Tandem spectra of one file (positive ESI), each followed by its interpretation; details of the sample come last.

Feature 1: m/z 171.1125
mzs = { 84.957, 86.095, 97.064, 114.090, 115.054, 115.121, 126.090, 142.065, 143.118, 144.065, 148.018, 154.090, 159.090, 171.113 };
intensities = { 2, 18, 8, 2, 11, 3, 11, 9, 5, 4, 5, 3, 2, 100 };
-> Likely formula C8H14N2O2 ([M+H]+, ion C8H15N2O2+). Likely class: Carboxylic acids and derivatives. Eluted at 0.9 min.
Ranked candidates for C8H14N2O2 [M+H]+: 3,3-diethylpiperazine-2,5-dione, CCC1(CC)NC(=O)CNC1=O, p=0.18; 3-(2-methylpropyl)piperazine-2,5-dione, CC(C)CC1NC(=O)CNC1=O, p=0.10; CCC(C)C1NC(=O)CNC1=O, p=0.06; 3,3-diethylpiperazine-2,6-dione, CCC1(CC)NCC(=O)NC1=O, p=0.03; something else, p=0.63
Annotated peaks: 86.095 C5H12N+ loss of C3H3NO2; 97.064 C6H9O+ loss of C2H6N2O; 114.090 C6H12NO+ loss of C2H3NO; 115.121 C6H15N2+ loss of C2O2; 126.090 C7H12NO+ loss of CH3NO; 143.118 C7H15N2O+ loss of CO; 171.113 C8H15N2O2+ (precursor)

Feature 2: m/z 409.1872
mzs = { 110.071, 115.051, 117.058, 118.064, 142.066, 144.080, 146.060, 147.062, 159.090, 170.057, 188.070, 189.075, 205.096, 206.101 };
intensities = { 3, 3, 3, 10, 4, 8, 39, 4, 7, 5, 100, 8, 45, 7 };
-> Ion formula C22H25N4O4+; adduct and structure open. Likely class: Indoles and derivatives. Eluted at 0.9 min.
Ranked candidates for C11H12N2O2 [2M+H]+: Tryptophan, NC(Cc1c[nH]c2ccccc12)C(=O)O, p=0.30; something else, p=0.70
Annotated peaks: 118.064 C8H8N+; 142.066 C10H8N+; 144.080 C10H10N+; 146.060 C9H8NO+; 159.090 C10H11N2+; 188.070 C11H10NO2+; 205.096 C11H13N2O2+

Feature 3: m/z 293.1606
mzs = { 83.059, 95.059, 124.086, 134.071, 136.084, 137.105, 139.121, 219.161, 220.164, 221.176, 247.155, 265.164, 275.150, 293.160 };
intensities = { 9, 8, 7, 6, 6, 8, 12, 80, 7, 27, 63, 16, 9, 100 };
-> Ion formula C14H21N4O3+; adduct and structure open. Likely class: Carboxylic acids and derivatives. Eluted at 0.9 min.
Ranked candidates for C14H20N4O3 [M+H]+: CC(C)CC1NC=CN(C(Cc2cnc[nH]2)C(=O)O)C1=O (in silico), p=0.10; something else, p=0.90
Annotated peaks: 83.059 C4H7N2+; 95.059 C5H7N2+ loss of C9H14N2O3; 124.086 C6H10N3+ loss of C8H11NO3; 134.071 C7H8N3+ loss of C7H13NO3; 137.105 C8H13N2+ loss of C6H8N2O3; 139.121 C8H15N2+ loss of C6H6N2O3; 219.161 C12H19N4+ loss of C2H2O3; 221.176 C12H21N4+ loss of C2O3; 247.155 C13H19N4O+ loss of CH2O2; 265.164 C13H21N4O2+ loss of CO; 275.150 C14H19N4O2+ loss of H2O; 293.160 C14H21N4O3+ (precursor)

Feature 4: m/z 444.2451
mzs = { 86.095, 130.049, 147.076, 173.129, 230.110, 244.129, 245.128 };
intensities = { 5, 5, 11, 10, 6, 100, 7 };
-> Likely formula C19H33N5O7 ([M+H]+, ion C19H34N5O7+). Eluted at 0.9 min.
Ranked candidates for C19H33N5O7 [M+H]+: CCC(C)C(NC(=O)C(N)CO)C(=O)N1CCCC1C(=O)NC(CCC(N)=O)C(=O)O (in silico), p=0.13; CC(C)CC(NC(=O)C(N)CO)C(=O)N1CCCC1C(=O)NC(CCC(N)=O)C(=O)O (in silico), p=0.06; something else, p=0.81
Annotated peaks: 86.095 C5H12N+; 130.049 C5H8NO3+; 147.076 C5H11N2O3+; 173.129 C8H17N2O2+; 244.129 C10H18N3O4+

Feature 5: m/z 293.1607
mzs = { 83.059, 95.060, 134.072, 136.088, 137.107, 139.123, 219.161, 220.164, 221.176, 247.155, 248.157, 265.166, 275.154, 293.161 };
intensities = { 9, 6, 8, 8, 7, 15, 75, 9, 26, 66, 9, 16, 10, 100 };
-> Ion formula C14H21N4O3+; adduct and structure open. Likely class: Carboxylic acids and derivatives. Eluted at 0.9 min.
Ranked candidates for C14H20N4O3 [M+H]+: CC(C)CC1NC=CN(C(Cc2cnc[nH]2)C(=O)O)C1=O (in silico), p=0.10; something else, p=0.90
Annotated peaks: 83.059 C4H7N2+; 95.060 C5H7N2+ loss of C9H14N2O3; 134.072 C7H8N3+ loss of C7H13NO3; 137.107 C8H13N2+ loss of C6H8N2O3; 139.123 C8H15N2+ loss of C6H6N2O3; 219.161 C12H19N4+ loss of C2H2O3; 221.176 C12H21N4+ loss of C2O3; 247.155 C13H19N4O+ loss of CH2O2; 265.166 C13H21N4O2+ loss of CO; 293.161 C14H21N4O3+ (precursor)

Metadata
Sample origin: Escherichia coli
Acquired on: maXis 4G
Preparation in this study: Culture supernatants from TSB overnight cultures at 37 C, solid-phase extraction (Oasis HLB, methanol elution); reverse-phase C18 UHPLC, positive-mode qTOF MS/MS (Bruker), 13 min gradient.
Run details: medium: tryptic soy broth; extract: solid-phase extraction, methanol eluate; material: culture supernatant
Title: AMG Bloom Attack
